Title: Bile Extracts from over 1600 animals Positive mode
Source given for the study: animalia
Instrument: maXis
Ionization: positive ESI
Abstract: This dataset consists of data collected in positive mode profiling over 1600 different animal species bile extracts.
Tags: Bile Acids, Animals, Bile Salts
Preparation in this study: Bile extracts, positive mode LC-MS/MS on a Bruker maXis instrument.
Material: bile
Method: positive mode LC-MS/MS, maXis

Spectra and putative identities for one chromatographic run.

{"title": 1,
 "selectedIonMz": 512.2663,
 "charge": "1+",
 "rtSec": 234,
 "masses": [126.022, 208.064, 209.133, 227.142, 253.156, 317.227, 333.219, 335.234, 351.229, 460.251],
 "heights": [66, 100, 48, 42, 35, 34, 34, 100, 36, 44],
 "annotation": ["C2H8NO3S+", "C7H14NO4S+", "C16H17+", "C16H19O+", "C18H21O+", "", "C24H29O+", "C24H31O+", "C24H31O2+", ""]}
ID: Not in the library, but it fragments like a known compound (CC(CCC(=O)NCCS(=O)(=O)O)C1CCC2C3C(O)CC4CC(=O)CCC4(C)C3CC(O)C12C) offset by -2.0157 = -H2. (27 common, 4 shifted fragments) Formula C26H41NO7S, [M+H]+. The link is tentative.

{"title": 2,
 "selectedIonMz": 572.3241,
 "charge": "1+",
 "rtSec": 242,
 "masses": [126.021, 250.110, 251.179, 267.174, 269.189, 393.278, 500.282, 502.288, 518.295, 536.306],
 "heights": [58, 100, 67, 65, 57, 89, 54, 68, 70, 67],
 "annotation": ["C2H8NO3S+", "C10H20NO4S+", "C19H23+", "C19H23O+", "C19H25O+", "", "C29H42NO4S+ loss of H8O4", "", "C29H44NO5S+ loss of 3 H2O", "C29H46NO6S+ loss of 2 H2O"]}
ID: Composition C29H50NO8S+; not identified further. Class: Steroids and steroid derivatives.

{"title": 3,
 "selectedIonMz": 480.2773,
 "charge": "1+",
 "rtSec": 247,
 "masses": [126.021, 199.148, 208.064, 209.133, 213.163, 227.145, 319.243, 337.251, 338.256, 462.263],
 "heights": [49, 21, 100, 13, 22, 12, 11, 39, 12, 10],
 "annotation": ["C2H8NO3S+", "C15H19+", "C7H14NO4S+", "", "C16H21+", "C13H23OS+", "", "C24H33O+", "", "C26H40NO4S+ loss of H2O"]}
ID: Composition C26H42NO5S+; not identified further. Class: Steroids and steroid derivatives.

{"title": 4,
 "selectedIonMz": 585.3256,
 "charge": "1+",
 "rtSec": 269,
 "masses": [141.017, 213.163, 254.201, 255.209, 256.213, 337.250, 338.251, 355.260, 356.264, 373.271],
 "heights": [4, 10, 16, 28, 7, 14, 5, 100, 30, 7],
 "annotation": ["C6H5O4+", "C16H21+", "", "C19H27+", "", "", "", "C24H35O2+", "", "C24H37O3+"]}
ID: Putatively Cholic acid glucuronide (C30H48O11, [M+H]+): CC(CCC(=O)O)C1CCC2C3C(O)CC4CC(OC5OC(C(=O)O)C(O)C(O)C5O)CCC4(C)C3CC(O)C12C Stereochemistry is not determined. Belongs to Steroids and steroid derivatives.

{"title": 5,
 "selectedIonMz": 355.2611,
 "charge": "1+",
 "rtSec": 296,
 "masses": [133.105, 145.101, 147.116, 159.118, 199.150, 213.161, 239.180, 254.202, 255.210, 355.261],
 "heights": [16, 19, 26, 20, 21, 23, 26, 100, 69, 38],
 "annotation": ["", "C11H13+", "C11H15+", "", "", "", "C18H23+", "", "C19H27+", "precursor"]}
ID: C24H35O2+; most likely C24H38O4 as [M+H-2H2O]+. No structure assigned. Class: Steroids and steroid derivatives.
Structure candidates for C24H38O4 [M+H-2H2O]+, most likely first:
- 0.13 CC(CCC(=O)O)C1C=CC2C3C(O)CC4CC(O)CCC4(C)C3CCC12C (in silico)
- 0.06 Apocholic acid, CC(CCC(=O)O)C1CCC2=C3CCC4CC(O)CCC4(C)C3CC(O)C21C
- 0.03 7alpha,12alpha-Dihydroxy-5beta-chol-3-en-24-oic Acid, CC(CCC(=O)O)C1CCC2C3C(O)CC4C=CCCC4(C)C3CC(O)C12C
- 0.03 CC(CCC(=O)O)C1C2CCC3C4C(O)CC5CC(O)CCC5(C)C4CCC321
- 0.75 none of these

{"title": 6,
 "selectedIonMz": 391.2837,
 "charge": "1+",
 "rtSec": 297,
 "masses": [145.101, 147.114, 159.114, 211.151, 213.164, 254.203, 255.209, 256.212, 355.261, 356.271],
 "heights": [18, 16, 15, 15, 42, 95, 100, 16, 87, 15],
 "annotation": ["C11H13+", "", "", "", "C16H21+", "", "C19H27+", "", "C24H35O2+ loss of 2 H2O", ""]}
ID: Level 2: C24H40O5 | [M+H-H2O]+ | CC(CCC(=O)O)C1C(O)CC2C3C(O)CC4CC(O)CCC4(C)C3CCC21C

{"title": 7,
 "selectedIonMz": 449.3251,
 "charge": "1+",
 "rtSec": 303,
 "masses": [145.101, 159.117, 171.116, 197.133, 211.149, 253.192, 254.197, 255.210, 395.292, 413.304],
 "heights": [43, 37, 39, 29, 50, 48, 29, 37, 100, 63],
 "annotation": ["C11H13+", "C12H15+", "C13H15+", "C15H17+", "", "", "", "C19H27+", "C27H39O2+ loss of 3 H2O", "C27H41O3+ loss of 2 H2O"]}
ID: Composition C27H45O5+; not identified further. Class: Steroids and steroid derivatives.
Structure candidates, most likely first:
- 0.17 CC(CCCC(C)C1C(O)CC2C3C(O)CC4CC(O)CCC4(C)C3CC(O)C21C)C(=O)O as [M+H-H2O]+
- 0.04 C=CCC1C(O)C2C(CC(O)C3(C)C(C(C)CCC(=O)O)CCC23)C2(C)CCC(O)CC12 as [M+H]+
- 0.79 none of these

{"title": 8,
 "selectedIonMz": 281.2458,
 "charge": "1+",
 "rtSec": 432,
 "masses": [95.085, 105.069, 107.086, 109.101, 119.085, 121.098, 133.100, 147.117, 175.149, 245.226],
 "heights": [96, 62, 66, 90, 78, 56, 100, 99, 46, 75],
 "annotation": ["C7H11+", "C8H9+", "C8H11+", "C8H13+", "C9H11+", "", "C10H13+", "C11H15+", "", "C18H29+ loss of 2 H2O"]}
ID: Composition C18H33O2+; not identified further.

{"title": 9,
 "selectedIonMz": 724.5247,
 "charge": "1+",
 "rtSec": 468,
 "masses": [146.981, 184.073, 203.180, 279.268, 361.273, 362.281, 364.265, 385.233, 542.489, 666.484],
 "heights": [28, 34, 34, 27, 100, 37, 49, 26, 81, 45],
 "annotation": ["", "C5H15NO4P+", "C15H23+", "C19H35O+", "C23H37O3+", "", "C25H34NO+", "", "C36H64NO2+", "C38H69NO6P+ loss of C3H6O"]}
ID: Composition C41H75NO7P+; not identified further. Class: Glycerophospholipids.

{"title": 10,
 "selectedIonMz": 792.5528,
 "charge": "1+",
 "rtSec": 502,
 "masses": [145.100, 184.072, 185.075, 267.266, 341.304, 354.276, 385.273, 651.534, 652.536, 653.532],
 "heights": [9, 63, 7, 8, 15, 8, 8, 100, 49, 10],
 "annotation": ["C11H13+", "C5H15NO4P+", "", "C18H35O+", "C21H41O3+", "", "", "C43H71O4+", "", ""]}
ID: Composition C45H79NO8P+; not identified further. Class: Glycerophospholipids.
